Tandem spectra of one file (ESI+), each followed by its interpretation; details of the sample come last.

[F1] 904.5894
(341.3055 6) C21H41O3+
(627.5332 100) C41H71O4+
(887.5646 17) C47H84O13P+ (loss of NH3)
(904.5898 16) C47H87NO13P+ precursor
-> Lipid: PI 38:4 (C47H83O13P, [M+NH4]+). RT 354 s.

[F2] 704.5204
(184.0729 40) C5H15NO4P+
(185.0766 2)
(498.1448 2)
(542.5117 3) C33H68NO4+
(557.1632 15)
(616.1744 72)
(676.2285 5)
(704.5207 100) C38H75NO8P+ precursor
-> phosphatidylcholine; PC 30:1; C38H74NO8P; [M+H]+. RT 332 s.

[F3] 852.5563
(184.0728 8)
(391.2841 7) C24H39O4+
(575.5021 100) C37H67O4+
(758.5708 9)
(780.5548 10)
(798.5607 61)
(835.5324 12) C43H80O13P+ (loss of NH3)
(852.5555 27) C43H83NO13P+ precursor
-> Fragments are those of a phosphatidylinositol. Mass fits PI 34:2, C43H79O13P, as [M+NH4]+. RT 316 s.

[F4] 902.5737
(339.2888 6) C21H39O3+
(625.5192 100)
(845.5762 10) C45H84NO11P+•
(885.5493 15) C47H82O13P+ (loss of NH3)
(902.5739 16) C47H85NO13P+ precursor
-> phosphatidylinositol; PI 38:5; C47H81O13P; [M+NH4]+. RT 321 s.

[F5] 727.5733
(184.0726 46) C5H15NO4P+
(668.4397 3)
(709.5653 2) C41H78N2O5P+ (loss of H2O)
(727.5735 100) C41H80N2O6P+ precursor
-> Lipid: SM 36:3;O2 (C41H79N2O6P, [M+H]+). RT 335 s.

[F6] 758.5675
(184.0728 26) C5H15NO4P+
(185.0763 1)
(554.5146 2) C34H68NO4+
(572.5244 2) C34H70NO5+
(616.1767 11)
(674.2244 1)
(730.5371 11) C40H77NO8P+ (loss of C2H4)
(734.5596 6)
(758.5667 100) C42H81NO8P+ precursor
-> Fragments are those of a phosphatidylcholine. Mass fits PC 34:2, C42H80NO8P, as [M+H]+. Only the total of carbons and double bonds is known. RT 337 s.

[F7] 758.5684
(184.0728 57) C5H15NO4P+
(701.5557 100)
(758.5679 75) C42H81NO8P+ precursor
-> PC 34:2, C42H80NO8P, [M+H]+; phosphatidylcholine by its class-specific fragments. RT 315 s.

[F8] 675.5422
(174.1507 3)
(184.0732 60) C5H15NO4P+
(325.3107 3) C21H41O2+
(391.2816 5)
(458.4180 21)
(615.1816 5)
(616.1757 24)
(617.1777 6)
(675.5436 100) C37H76N2O6P+ precursor
-> SM 32:1;O2, C37H75N2O6P, [M+H]+; sphingomyelin by its class-specific fragments. RT 317 s.

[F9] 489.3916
(131.0850 6) C10H11+
(137.0957 5) C9H13O+
(149.0956 6) C10H13O+
(165.0904 6) C10H13O2+
(177.0906 20) C11H13O2+
(191.1421 5) C13H19O+
(373.3103 3) C25H41O2+
(401.3750 4)
(429.3722 84) C29H49O2+ (loss of C2H4O2)
(489.3926 100) C31H53O4+ precursor
-> Composition C31H53O4+; not identified further. Estimated probability 0.98. RT 346 s.

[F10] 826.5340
(146.9808 1)
(184.0725 2)
(621.4865 1)
(643.4678 14)
(767.4598 15) C43H69NaO8P+ (loss of C3H9N)
(808.5828 5)
(810.5842 5)
(826.5349 100) C46H78NNaO8P+ precursor
-> Ion C46H78NNaO8P+, likely [M+Na]+ of C46H78NO8P; structure open. Class: Glycerophospholipids. Estimated probability 0.98. RT 338 s.

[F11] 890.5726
(327.2889 7) C20H39O3+
(413.2657 18) C19H42O7P+
(613.5194 100) C40H69O4+
(625.5173 4)
(760.5734 4)
(774.5636 10) C42H81NO9P+
(859.5796 7)
(859.6511 5)
(873.5530 15) C46H82O13P+ (loss of NH3)
(890.5778 25) C46H85NO13P+ precursor
-> Lipid: PI 37:4 (C46H81O13P, [M+NH4]+). RT 336 s.

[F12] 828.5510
(146.9815 1)
(184.0726 1)
(542.4890 1)
(623.5022 1)
(645.4838 15)
(666.4814 1)
(725.5547 3)
(769.4763 13) C43H71NaO8P+ (loss of C3H9N)
(825.8969 1)
(828.5510 100) C46H80NNaO8P+ precursor
-> Ion C46H80NNaO8P+, likely [M+Na]+ of C46H80NO8P; structure open. Estimated probability 0.91. RT 357 s.

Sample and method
Organism: Mus musculus
Study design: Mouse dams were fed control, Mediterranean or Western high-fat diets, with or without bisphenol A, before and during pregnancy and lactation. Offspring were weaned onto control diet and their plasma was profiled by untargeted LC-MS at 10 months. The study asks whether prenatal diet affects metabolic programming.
Time: 10 months
Treatment: maternal control diet, no BPA
Material: plasma
Data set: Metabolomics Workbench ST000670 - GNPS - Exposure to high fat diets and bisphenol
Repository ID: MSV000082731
